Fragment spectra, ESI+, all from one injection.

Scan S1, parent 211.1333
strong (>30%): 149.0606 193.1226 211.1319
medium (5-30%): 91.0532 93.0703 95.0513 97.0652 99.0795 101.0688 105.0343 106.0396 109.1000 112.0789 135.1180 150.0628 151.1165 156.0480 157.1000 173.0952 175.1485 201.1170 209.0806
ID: The ion is C12H19O3+. Eluted at 276 s.
Fragment ions: 211.1319 C12H19O3+ precursor | 193.1226 C12H17O2+ (loss of H2O) | 157.1000 C12H13+ (loss of 3 H2O) | 149.0606 C9H9O2+ (loss of C3H10O) | 135.1180 C10H15+ (loss of C2H4O3) | 109.1000 C8H13+ | 105.0343 C7H5O+ | 99.0795 C6H11O+ | 97.0652 C6H9O+ | 93.0703 C7H9+ | 91.0532 C7H7+

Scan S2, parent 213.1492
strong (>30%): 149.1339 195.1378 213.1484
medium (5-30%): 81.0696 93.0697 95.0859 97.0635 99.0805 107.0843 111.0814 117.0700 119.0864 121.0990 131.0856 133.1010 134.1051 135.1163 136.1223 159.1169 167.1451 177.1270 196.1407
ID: Likely formula C12H20O3 ([M+H]+, ion C12H21O3+). Eluted at 260 s.
Fragment ions: 213.1484 C12H21O3+ precursor | 195.1378 C12H19O2+ (loss of H2O) | 177.1270 C12H17O+ (loss of 2 H2O) | 159.1169 C12H15+ (loss of 3 H2O) | 149.1339 C11H17+ (loss of CH2O2 + H2O) | 135.1163 C10H15+ (loss of C2H6O3) | 133.1010 C10H13+ (loss of C2H8O3) | 131.0856 C10H11+ (loss of C2H10O3) | 119.0864 C9H11+ (loss of C3H10O3) | 117.0700 C9H9+ (loss of C3H12O3) | 111.0814 C7H11O+ | 107.0843 C8H11+ | 99.0805 C6H11O+ | 97.0635 C6H9O+ | 95.0859 C7H11+ | 93.0697 C7H9+ | 81.0696 C6H9+
Chance of each structure: Dodecanedioic acid, O=C(O)CCCCCCCCCCC(=O)O as [M+H-H2O]+, p=0.17 | oxacyclotridecane-2,9-dione, O=C1CCCCCCC(=O)OCCCC1 as [M+H]+, p=0.05 | none of these, p=0.78

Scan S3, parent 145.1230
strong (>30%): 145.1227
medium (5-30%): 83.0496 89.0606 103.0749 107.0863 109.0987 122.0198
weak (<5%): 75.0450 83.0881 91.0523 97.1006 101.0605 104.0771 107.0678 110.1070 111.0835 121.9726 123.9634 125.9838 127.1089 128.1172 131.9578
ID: Likely formula C8H16O2 ([M+H]+, ion C8H17O2+). Eluted at 281 s.
Fragment ions: 145.1227 C8H17O2+ precursor | 103.0749 C5H11O2+ (loss of C3H6) | 101.0605 C5H9O2+ (loss of C3H8) | 97.1006 C7H13+ (loss of CH4O2) | 83.0496 C5H7O+ (loss of C3H10O) | 75.0450 C3H7O2+ (loss of C5H10)
Chance of each structure for C8H16O2 [M+H]+: octanoate, CCCCCCCC(=O)O, p=0.31 | Hexyl acetate, CCCCCCOC(C)=O, p=0.16 | Methyl heptanoate, CCCCCCC(=O)OC, p=0.08 | none of these, p=0.45

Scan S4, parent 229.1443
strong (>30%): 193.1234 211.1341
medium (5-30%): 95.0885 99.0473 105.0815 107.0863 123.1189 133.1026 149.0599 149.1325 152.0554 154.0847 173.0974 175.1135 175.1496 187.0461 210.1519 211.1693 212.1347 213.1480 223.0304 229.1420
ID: The ion is C12H21O4+. Eluted at 270 s.
Fragment ions: 229.1420 C12H21O4+ precursor | 211.1341 C12H19O3+ (loss of H2O) | 193.1234 C12H17O2+ (loss of 2 H2O) | 175.1135 C12H15O+ (loss of 3 H2O) | 149.1325 C11H17+ (loss of CH4O4) | 149.0599 C9H9O2+ (loss of C3H12O2) | 133.1026 C10H13+ (loss of C2H8O4) | 107.0863 C8H11+

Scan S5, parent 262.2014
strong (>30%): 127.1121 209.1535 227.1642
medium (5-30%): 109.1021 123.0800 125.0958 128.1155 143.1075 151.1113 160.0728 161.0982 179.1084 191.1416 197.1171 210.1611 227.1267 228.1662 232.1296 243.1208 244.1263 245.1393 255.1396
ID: Likely formula C13H24O4 ([M+NH4]+, ion C13H28NO4+). Eluted at 181 s.
Fragment ions: 227.1642 C13H23O3+ (loss of H2O + NH3) | 209.1535 C13H21O2+ (loss of 2 H2O + NH3) | 191.1416 C13H19O+ (loss of H9NO3) | 151.1113 C10H15O+ | 143.1075 C8H15O2+ | 127.1121 C8H15O+ | 125.0958 C8H13O+ | 123.0800 C8H11O+ | 109.1021 C8H13+

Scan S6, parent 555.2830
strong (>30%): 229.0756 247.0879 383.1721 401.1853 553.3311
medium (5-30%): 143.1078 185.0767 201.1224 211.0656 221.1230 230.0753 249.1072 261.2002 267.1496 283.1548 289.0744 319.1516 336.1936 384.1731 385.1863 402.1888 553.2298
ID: No annotation. Eluted at 229 s.

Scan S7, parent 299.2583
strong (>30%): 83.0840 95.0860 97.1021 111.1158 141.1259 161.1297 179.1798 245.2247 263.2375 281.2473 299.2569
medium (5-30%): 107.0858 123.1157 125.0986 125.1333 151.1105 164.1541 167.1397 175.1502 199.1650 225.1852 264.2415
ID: The ion is C18H35O3+. Eluted at 335 s.
Fragment ions: 299.2569 C18H35O3+ precursor | 281.2473 C18H33O2+ (loss of H2O) | 263.2375 C18H31O+ (loss of 2 H2O) | 245.2247 C18H29+ (loss of 3 H2O) | 225.1852 C14H25O2+ (loss of C4H10O) | 179.1798 C13H23+ | 151.1105 C10H15O+ | 125.1333 C9H17+ | 123.1157 C9H15+ | 111.1158 C8H15+ | 107.0858 C8H11+ | 97.1021 C7H13+ | 95.0860 C7H11+

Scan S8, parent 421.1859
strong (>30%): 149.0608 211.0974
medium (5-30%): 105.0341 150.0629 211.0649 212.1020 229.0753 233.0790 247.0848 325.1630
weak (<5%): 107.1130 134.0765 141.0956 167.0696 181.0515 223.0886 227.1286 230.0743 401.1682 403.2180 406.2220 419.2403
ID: The ion is C22H29O8+. Class: Benzene and substituted derivatives. Eluted at 203 s.
Fragment ions: 325.1630 C17H25O6+ (loss of C5H4O2) | 233.0790 C13H13O4+ | 227.1286 C12H19O4+ | 211.0974 C11H15O4+ | 167.0696 C9H11O3+ | 149.0608 C9H9O2+ | 105.0341 C7H5O+

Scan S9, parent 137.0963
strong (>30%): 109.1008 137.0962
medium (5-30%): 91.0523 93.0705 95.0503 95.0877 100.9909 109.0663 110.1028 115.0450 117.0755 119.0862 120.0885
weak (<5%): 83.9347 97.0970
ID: The ion is C9H13O+. Another ion of the same compound would help confirm this. Eluted at 263 s.
Fragment ions: 137.0962 C9H13O+ precursor | 119.0862 C9H11+ (loss of H2O) | 109.1008 C8H13+ (loss of CO) | 109.0663 C7H9O+ (loss of C2H4) | 95.0503 C6H7O+ (loss of C3H6) | 93.0705 C7H9+ (loss of C2H4O)

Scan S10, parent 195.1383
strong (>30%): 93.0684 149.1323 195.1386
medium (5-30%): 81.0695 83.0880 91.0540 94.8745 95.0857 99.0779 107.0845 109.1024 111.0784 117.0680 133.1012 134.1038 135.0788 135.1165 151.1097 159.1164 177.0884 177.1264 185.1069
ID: The ion is C12H19O2+. Eluted at 254 s.
Fragment ions: 195.1386 C12H19O2+ precursor | 177.1264 C12H17O+ (loss of H2O) | 159.1164 C12H15+ (loss of 2 H2O) | 149.1323 C11H17+ (loss of CH2O2) | 135.1165 C10H15+ (loss of C2H4O2) | 133.1012 C10H13+ (loss of C2H6O2) | 109.1024 C8H13+ (loss of C4H6O2) | 107.0845 C8H11+ (loss of C4H8O2) | 95.0857 C7H11+ | 91.0540 C7H7+ | 81.0695 C6H9+

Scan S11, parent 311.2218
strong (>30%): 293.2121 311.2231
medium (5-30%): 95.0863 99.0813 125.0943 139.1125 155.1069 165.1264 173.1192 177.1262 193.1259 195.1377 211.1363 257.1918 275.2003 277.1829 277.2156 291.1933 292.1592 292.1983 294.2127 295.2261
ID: The ion is C18H31O4+. Eluted at 272 s.
Fragment ions: 311.2231 C18H31O4+ precursor | 293.2121 C18H29O3+ (loss of H2O) | 275.2003 C18H27O2+ (loss of 2 H2O) | 257.1918 C18H25O+ (loss of 3 H2O) | 195.1377 C12H19O2+ | 177.1262 C12H17O+ | 165.1264 C11H17O+ | 155.1069 C9H15O2+ | 139.1125 C9H15O+ | 99.0813 C6H11O+ | 95.0863 C7H11+

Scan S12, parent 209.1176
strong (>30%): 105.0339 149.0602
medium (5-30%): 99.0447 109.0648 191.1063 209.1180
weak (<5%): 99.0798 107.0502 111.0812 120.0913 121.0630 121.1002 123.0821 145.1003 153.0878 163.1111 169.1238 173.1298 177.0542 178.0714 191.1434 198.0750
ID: The ion is C12H17O3+. Eluted at 198 s.
Fragment ions: 209.1180 C12H17O3+ precursor | 191.1063 C12H15O2+ (loss of H2O) | 163.1111 C11H15O+ (loss of CH2O2) | 149.0602 C9H9O2+ (loss of C3H8O) | 145.1003 C11H13+ (loss of CH2O2 + H2O) | 121.1002 C9H13+ (loss of C3H4O3) | 109.0648 C7H9O+ | 105.0339 C7H5O+ | 99.0798 C6H11O+ | 99.0447 C5H7O2+

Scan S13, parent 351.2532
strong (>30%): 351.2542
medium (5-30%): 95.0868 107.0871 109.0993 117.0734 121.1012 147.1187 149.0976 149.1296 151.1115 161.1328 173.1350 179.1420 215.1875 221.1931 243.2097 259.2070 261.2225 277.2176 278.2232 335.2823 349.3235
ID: The ion is C21H35O4+. Eluted at 349 s.
Fragment ions: 351.2542 C21H35O4+ precursor | 277.2176 C18H29O2+ (loss of C3H6O2) | 261.2225 C18H29O+ (loss of C3H6O3) | 259.2070 C18H27O+ (loss of C3H8O3) | 243.2097 C18H27+ | 179.1420 C12H19O+ | 161.1328 C12H17+ | 151.1115 C10H15O+ | 149.0976 C10H13O+ | 121.1012 C9H13+ | 107.0871 C8H11+ | 95.0868 C7H11+

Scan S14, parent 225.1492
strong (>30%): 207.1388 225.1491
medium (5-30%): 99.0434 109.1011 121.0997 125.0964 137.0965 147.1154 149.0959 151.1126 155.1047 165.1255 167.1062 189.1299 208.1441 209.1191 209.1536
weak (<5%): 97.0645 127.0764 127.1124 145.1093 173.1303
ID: The ion is C13H21O3+. Eluted at 194 s.
Fragment ions: 225.1491 C13H21O3+ precursor | 209.1191 C12H17O3+ (loss of CH4) | 207.1388 C13H19O2+ (loss of H2O) | 167.1062 C10H15O2+ (loss of C3H6O) | 151.1126 C10H15O+ (loss of C3H6O2) | 149.0959 C10H13O+ (loss of C3H8O2) | 137.0965 C9H13O+ (loss of C4H8O2) | 127.1124 C8H15O+ (loss of C5H6O2) | 127.0764 C7H11O2+ (loss of C6H10O) | 125.0964 C8H13O+ | 109.1011 C8H13+ | 99.0434 C5H7O2+ | 97.0645 C6H9O+

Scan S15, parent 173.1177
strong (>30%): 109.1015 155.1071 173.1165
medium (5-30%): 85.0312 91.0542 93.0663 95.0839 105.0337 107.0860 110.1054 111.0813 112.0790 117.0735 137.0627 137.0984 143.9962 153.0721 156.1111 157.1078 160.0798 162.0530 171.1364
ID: Likely formula C9H16O3 ([M+H]+, ion C9H17O3+). Eluted at 204 s.
Fragment ions: 173.1165 C9H17O3+ precursor | 155.1071 C9H15O2+ (loss of H2O) | 111.0813 C7H11O+ (loss of C2H6O2) | 109.1015 C8H13+ (loss of CH2O2 + H2O) | 107.0860 C8H11+ (loss of CH6O3) | 91.0542 C7H7+ (loss of C2H10O3)

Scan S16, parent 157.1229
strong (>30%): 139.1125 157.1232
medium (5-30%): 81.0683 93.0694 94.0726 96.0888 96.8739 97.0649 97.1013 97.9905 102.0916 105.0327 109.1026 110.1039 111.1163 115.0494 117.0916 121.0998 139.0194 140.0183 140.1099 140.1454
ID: Likely formula C9H16O2 ([M+H]+, ion C9H17O2+). Eluted at 275 s.
Fragment ions: 157.1232 C9H17O2+ precursor | 139.1125 C9H15O+ (loss of H2O) | 121.0998 C9H13+ (loss of 2 H2O) | 117.0916 C6H13O2+ (loss of C3H4) | 111.1163 C8H15+ (loss of CH2O2) | 109.1026 C8H13+ (loss of CH4O2) | 97.1013 C7H13+ (loss of C2H4O2) | 97.0649 C6H9O+ (loss of C3H8O) | 93.0694 C7H9+ (loss of C2H8O2)
Chance of each structure for C9H16O2 [M+H]+: Delta-nonalactone, CCCCC1CCCC(=O)O1, p=0.12 | -Nonanolactone, CCCCCC1CCC(=O)O1, p=0.07 | 3-Methyl-4-octanolide, CCCCC1OC(=O)CC1C, p=0.06 | none of these, p=0.75

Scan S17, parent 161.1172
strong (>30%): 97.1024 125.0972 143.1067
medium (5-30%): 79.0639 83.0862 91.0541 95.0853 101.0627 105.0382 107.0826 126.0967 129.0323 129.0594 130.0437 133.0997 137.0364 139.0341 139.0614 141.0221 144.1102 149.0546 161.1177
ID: Likely formula C8H16O3 ([M+H]+, ion C8H17O3+). Eluted at 172 s.
Fragment ions: 161.1177 C8H17O3+ precursor | 143.1067 C8H15O2+ (loss of H2O) | 125.0972 C8H13O+ (loss of 2 H2O) | 97.1024 C7H13+ (loss of CH2O2 + H2O) | 95.0853 C7H11+ (loss of CH6O3) | 91.0541 C7H7+ (loss of CH10O3) | 83.0862 C6H11+ (loss of C2H6O3)
Chance of each structure for C8H16O3 [M+H]+: 3-Hydroxyoctanoic acid, CCCCCC(O)CC(=O)O, p=0.17 | 1,2-dihydroxy-5-methylheptan-4-one, CCC(C)C(=O)CC(O)CO, p=0.13 | 2,6-dihydroxy-2-methylheptan-3-one, CC(O)CCC(=O)C(C)(C)O, p=0.04 | none of these, p=0.66

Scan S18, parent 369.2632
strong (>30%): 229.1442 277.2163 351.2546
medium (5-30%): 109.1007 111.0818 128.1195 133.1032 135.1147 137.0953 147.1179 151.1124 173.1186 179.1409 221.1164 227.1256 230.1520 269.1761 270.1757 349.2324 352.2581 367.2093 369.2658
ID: Best ion formula, uncertain: C21H37O5+. Eluted at 303 s.
Fragment ions: 369.2658 C21H37O5+ precursor | 351.2546 C21H35O4+ (loss of H2O) | 277.2163 C18H29O2+ (loss of C3H8O3) | 269.1761 C15H25O4+ | 229.1442 C12H21O4+ | 173.1186 C9H17O3+ | 151.1124 C10H15O+ | 147.1179 C11H15+ | 137.0953 C9H13O+ | 111.0818 C7H11O+ | 109.1007 C8H13+

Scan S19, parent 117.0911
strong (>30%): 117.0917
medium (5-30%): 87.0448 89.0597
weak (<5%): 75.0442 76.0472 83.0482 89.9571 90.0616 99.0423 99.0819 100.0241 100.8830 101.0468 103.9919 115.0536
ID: Likely formula C6H12O2 ([M+H]+, ion C6H13O2+). Eluted at 208 s.
Fragment ions: 117.0917 C6H13O2+ precursor | 99.0819 C6H11O+ (loss of H2O) | 89.0597 C4H9O2+ (loss of C2H4) | 87.0448 C4H7O2+ (loss of C2H6) | 83.0482 C5H7O+ (loss of CH6O) | 75.0442 C3H7O2+ (loss of C3H6)
Chance of each structure for C6H12O2 [M+H]+: hexanoate, CCCCCC(=O)O, p=0.37 | 4-Methylvaleric acid, CC(C)CCC(=O)O, p=0.07 | 2-Methylvaleric Acid, CCCC(C)C(=O)O, p=0.04 | 2,2-dimethylbutyric acid, CCC(C)(C)C(=O)O, p=0.03 | 2-ethylbutyric acid, CCC(CC)C(=O)O, p=0.03 | none of these, p=0.46

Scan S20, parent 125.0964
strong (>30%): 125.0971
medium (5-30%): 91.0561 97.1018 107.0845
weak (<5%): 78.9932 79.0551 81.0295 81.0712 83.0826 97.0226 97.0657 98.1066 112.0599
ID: The ion is C8H13O+. Eluted at 192 s.
Fragment ions: 125.0971 C8H13O+ precursor | 107.0845 C8H11+ (loss of H2O) | 97.1018 C7H13+ (loss of CO) | 97.0657 C6H9O+ (loss of C2H4) | 81.0712 C6H9+ (loss of C2H4O) | 79.0551 C6H7+ (loss of C2H6O)

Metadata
Species: Homo sapiens
Instrument: maXis (Bruker Daltonics maXis series)
Preparation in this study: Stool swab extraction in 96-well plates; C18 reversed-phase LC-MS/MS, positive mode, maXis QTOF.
Run details: material: human stool
Project: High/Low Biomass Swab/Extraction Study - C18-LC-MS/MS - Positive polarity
Tags: HighBiomass, LowBiomass
